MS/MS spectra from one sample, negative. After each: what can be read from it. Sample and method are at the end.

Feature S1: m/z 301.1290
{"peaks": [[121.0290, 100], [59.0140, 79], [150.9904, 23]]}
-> The ion is C14H21O7-. (p = 0.97). tR 1248 s. Collision energy 30.
Assigned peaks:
- 121.0290 C7H5O2- (C7H16O5 lost)
- 59.0140 C2H3O2-

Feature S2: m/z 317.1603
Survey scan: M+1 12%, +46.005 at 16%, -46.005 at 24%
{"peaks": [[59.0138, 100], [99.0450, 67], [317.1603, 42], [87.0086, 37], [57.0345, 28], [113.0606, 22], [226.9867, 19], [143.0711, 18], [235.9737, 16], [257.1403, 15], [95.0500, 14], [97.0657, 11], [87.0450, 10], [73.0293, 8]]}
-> The ion is C15H25O7-. (p = 0.97). tR 1248 s. Collision energy 30.
Assigned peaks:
- 317.1603 C15H25O7- precursor
- 257.1403 C13H21O5- (C2H4O2 lost)
- 143.0711 C7H11O3- (C8H14O4 lost)
- 113.0606 C6H9O2-
- 99.0450 C5H7O2-
- 97.0657 C6H9O-
- 95.0500 C6H7O-
- 87.0450 C4H7O2-
- 87.0086 C3H3O3-
- 73.0293 C3H5O2-
- 59.0138 C2H3O2-
- 57.0345 C3H5O-

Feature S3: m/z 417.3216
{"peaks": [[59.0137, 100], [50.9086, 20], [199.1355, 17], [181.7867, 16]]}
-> The ion is C23H45O6-. (p = 0.92). tR 1248 s. Collision energy 30.
Assigned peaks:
- 59.0137 C2H3O2-

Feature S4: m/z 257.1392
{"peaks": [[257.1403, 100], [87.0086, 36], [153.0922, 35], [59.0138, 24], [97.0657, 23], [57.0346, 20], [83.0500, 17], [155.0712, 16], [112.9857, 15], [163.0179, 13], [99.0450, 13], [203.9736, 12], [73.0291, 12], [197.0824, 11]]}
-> The ion is C13H21O5-. (p = 0.93). tR 1249 s. Collision energy 30.
Assigned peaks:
- 257.1403 C13H21O5- precursor
- 197.0824 C10H13O4- (C3H8O lost)
- 155.0712 C8H11O3- (C5H10O2 lost)
- 153.0922 C9H13O2- (C4H8O3 lost)
- 99.0450 C5H7O2- (C8H14O3 lost)
- 97.0657 C6H9O- (C7H12O4 lost)
- 87.0086 C3H3O3- (C10H18O2 lost)
- 83.0500 C5H7O- (C8H14O4 lost)
- 73.0291 C3H5O2- (C10H16O3 lost)
- 59.0138 C2H3O2- (C11H18O3 lost)
- 57.0346 C3H5O-

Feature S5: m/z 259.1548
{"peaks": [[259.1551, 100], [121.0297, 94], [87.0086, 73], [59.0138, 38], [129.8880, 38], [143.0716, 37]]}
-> The ion is C13H23O5-. (p = 0.96). tR 1249 s. Collision energy 30.
Assigned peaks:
- 259.1551 C13H23O5- precursor
- 143.0716 C7H11O3- (C6H12O2 lost)
- 121.0297 C7H5O2- (C6H18O3 lost)
- 87.0086 C3H3O3- (C10H20O2 lost)
- 59.0138 C2H3O2-

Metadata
Organism or sample type: Caenorhabditis elegans
Instrument: Thermo Orbitrap ID-X Tribrid
This injection: method: negative mode lipidomics, C18; time: day 1 adult; material: whole worms (day 1 adults); medium: NGM plates with OP50, 51 mM NaCl; genotype: wild type; chromatography: Reversed phase; Thermo Accucore Vanquish C18+ UHPLC (100 x 2.1mm, 1.5um)
Data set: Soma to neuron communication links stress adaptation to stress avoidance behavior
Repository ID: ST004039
